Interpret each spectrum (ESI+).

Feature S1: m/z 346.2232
strong (>30%): 100.0400 [C4H6NO2+] 146.0452 [C5H8NO4+] 164.0558 [C5H10NO5+]
medium (5-30%): 57.0708 [C4H9+] 72.0453 [C3H6NO+] 95.0863 [C7H11+] 109.1017 [C8H13+] 118.0503 [C4H8NO3+] 128.0347 [C5H6NO3+]
weak (<5%): 71.0865 82.0295 83.0863 85.1020 183.1748
Ion C17H32NO6+, likely [M+H]+ of C17H31NO6; structure open. RT 15.1 min.
Structure candidates for C17H31NO6 [M+H]+, most likely first: CCCCCCCCCCCC(=O)NC(C(=O)O)C(O)CC(=O)O (in silico) 0.08; 2-(dodecanoyloxyamino)pentanedioic acid, CCCCCCCCCCCC(=O)ONC(CCC(=O)O)C(=O)O 0.04; something else 0.88

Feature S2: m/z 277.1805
strong (>30%): 235.1699 [C15H23O2+] 277.1806 [C17H25O3+ (precursor)]
medium (5-30%): 57.0709 [C4H9+] 179.1074 [C11H15O2+]
Ion formula C17H25O3+; adduct and structure open. Possibly formed in the source. RT 15.8 min.

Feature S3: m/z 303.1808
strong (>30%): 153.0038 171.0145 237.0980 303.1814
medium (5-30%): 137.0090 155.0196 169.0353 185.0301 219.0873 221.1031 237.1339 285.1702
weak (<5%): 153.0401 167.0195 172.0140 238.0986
No annotation. RT 15.7 min.

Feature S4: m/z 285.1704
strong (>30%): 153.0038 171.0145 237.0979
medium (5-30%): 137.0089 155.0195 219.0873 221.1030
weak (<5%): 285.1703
No annotation. RT 15.7 min.

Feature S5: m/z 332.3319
strong (>30%): 91.0550 [C7H7+] 332.3321 [C23H42N+ (precursor)]
medium (5-30%): 58.0661 [C3H8N+] 240.2693 [C16H34N+]
weak (<5%): 119.0862 [C9H11+] 136.1122 243.8704
Benzyl-dimethyl-tetradecylammonium, CCCCCCCCCCCCCC[N+](C)(C)Cc1ccccc1 or a close isomer (C23H42N, [M]+). Class: Benzene and substituted derivatives. RT 15.4 min.
Structure candidates for C23H42N [M]+, most likely first: Benzyl-dimethyl-tetradecylammonium, CCCCCCCCCCCCCC[N+](C)(C)Cc1ccccc1 0.96; something else 0.04

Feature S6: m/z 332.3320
strong (>30%): 91.0549 [C7H7+] 332.3321 [C23H42N+ (precursor)]
medium (5-30%): 58.0660 [C3H8N+] 240.2688 [C16H34N+]
weak (<5%): 51.9465 57.0708 [C4H9+] 81.0708 [C6H9+] 122.0818 137.1677 279.2329 287.3298
Benzyl-dimethyl-tetradecylammonium, CCCCCCCCCCCCCC[N+](C)(C)Cc1ccccc1 or a close isomer (C23H42N, [M]+). RT 15.1 min.
Structure candidates for C23H42N [M]+, most likely first: Benzyl-dimethyl-tetradecylammonium, CCCCCCCCCCCCCC[N+](C)(C)Cc1ccccc1 0.95; something else 0.05

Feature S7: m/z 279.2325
strong (>30%): 67.0551 [C5H7+] 81.0707 [C6H9+] 95.0862 [C7H11+] 109.1017 [C8H13+] 121.1018 [C9H13+] 125.0967 [C8H13O+] 279.2325 [C18H31O2+ (precursor)]
medium (5-30%): 55.0188 [C3H3O+] 55.0552 [C4H7+] 57.0708 [C4H9+] 69.0707 [C5H9+] 79.0550 [C6H7+] 83.0499 [C5H7O+] 83.0862 [C6H11+] 93.0706 [C7H9+] 97.0654 [C6H9O+] 97.1017 [C7H13+] 107.0860 [C8H11+] 123.1175 [C9H15+] 131.0859 [C10H11+] 135.1173 [C10H15+] 137.1327 [C10H17+] 149.0238 243.2114 [C18H27+] 261.2221 [C18H29O+]
weak (<5%): 85.0656 [C5H9O+] 147.1171 [C11H15+] 149.0964 [C10H13O+] 149.1326 [C11H17+] 153.1276 161.1331 [C12H17+] 163.1123 163.1488 [C12H19+] 181.1231 [C11H17O2+] 195.1385 [C12H19O2+] 251.2375
Ion formula C18H31O2+; adduct and structure open. Class: Fatty Acyls. RT 15.7 min.

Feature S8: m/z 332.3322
strong (>30%): 91.0550 [C7H7+] 332.3320 [C23H42N+ (precursor)]
medium (5-30%): 58.0661 [C3H8N+] 240.2692 [C16H34N+]
weak (<5%): 136.1125
Benzyl-dimethyl-tetradecylammonium, CCCCCCCCCCCCCC[N+](C)(C)Cc1ccccc1 or a close isomer (C23H42N, [M]+). Class: Benzene and substituted derivatives. RT 16.8 min.
Structure candidates for C23H42N [M]+, most likely first: Benzyl-dimethyl-tetradecylammonium, CCCCCCCCCCCCCC[N+](C)(C)Cc1ccccc1 0.97; something else 0.03

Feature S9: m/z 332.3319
strong (>30%): 91.0550 [C7H7+] 332.3319 [C23H42N+ (precursor)]
medium (5-30%): 58.0661 [C3H8N+] 240.2692 [C16H34N+]
Benzyl-dimethyl-tetradecylammonium, CCCCCCCCCCCCCC[N+](C)(C)Cc1ccccc1 or a close isomer (C23H42N, [M]+). RT 16.1 min.
Structure candidates for C23H42N [M]+, most likely first: Benzyl-dimethyl-tetradecylammonium, CCCCCCCCCCCCCC[N+](C)(C)Cc1ccccc1 0.97; something else 0.03

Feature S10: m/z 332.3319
strong (>30%): 91.0550 [C7H7+] 332.3322 [C23H42N+ (precursor)]
medium (5-30%): 58.0661 [C3H8N+] 240.2693 [C16H34N+]
weak (<5%): 236.1195 318.1992
Benzyl-dimethyl-tetradecylammonium, CCCCCCCCCCCCCC[N+](C)(C)Cc1ccccc1 or a close isomer (C23H42N, [M]+). RT 15.8 min.
Structure candidates for C23H42N [M]+, most likely first: Benzyl-dimethyl-tetradecylammonium, CCCCCCCCCCCCCC[N+](C)(C)Cc1ccccc1 0.96; something else 0.04

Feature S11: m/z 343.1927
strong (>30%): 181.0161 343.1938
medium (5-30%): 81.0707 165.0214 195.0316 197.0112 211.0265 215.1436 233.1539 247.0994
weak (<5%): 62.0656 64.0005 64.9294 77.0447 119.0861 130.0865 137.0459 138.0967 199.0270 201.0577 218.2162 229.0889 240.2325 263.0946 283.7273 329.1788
Unknown. RT 15.7 min.

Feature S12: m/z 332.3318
strong (>30%): 91.0550 [C7H7+] 240.2693 [C16H34N+] 332.3320 [C23H42N+ (precursor)]
medium (5-30%): 58.0661 [C3H8N+]
Benzyl-dimethyl-tetradecylammonium, CCCCCCCCCCCCCC[N+](C)(C)Cc1ccccc1 or a close isomer (C23H42N, [M]+). Class: Benzene and substituted derivatives. RT 16.4 min.
Structure candidates for C23H42N [M]+, most likely first: Benzyl-dimethyl-tetradecylammonium, CCCCCCCCCCCCCC[N+](C)(C)Cc1ccccc1 0.97; something else 0.03

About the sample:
Source: Pseudomonas fluorescens
Acquired on: Q Exactive
Preparation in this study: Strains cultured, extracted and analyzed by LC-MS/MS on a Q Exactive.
Strain: Pf3
Study: Tiny Earth JGI strains Batch 1
MassIVE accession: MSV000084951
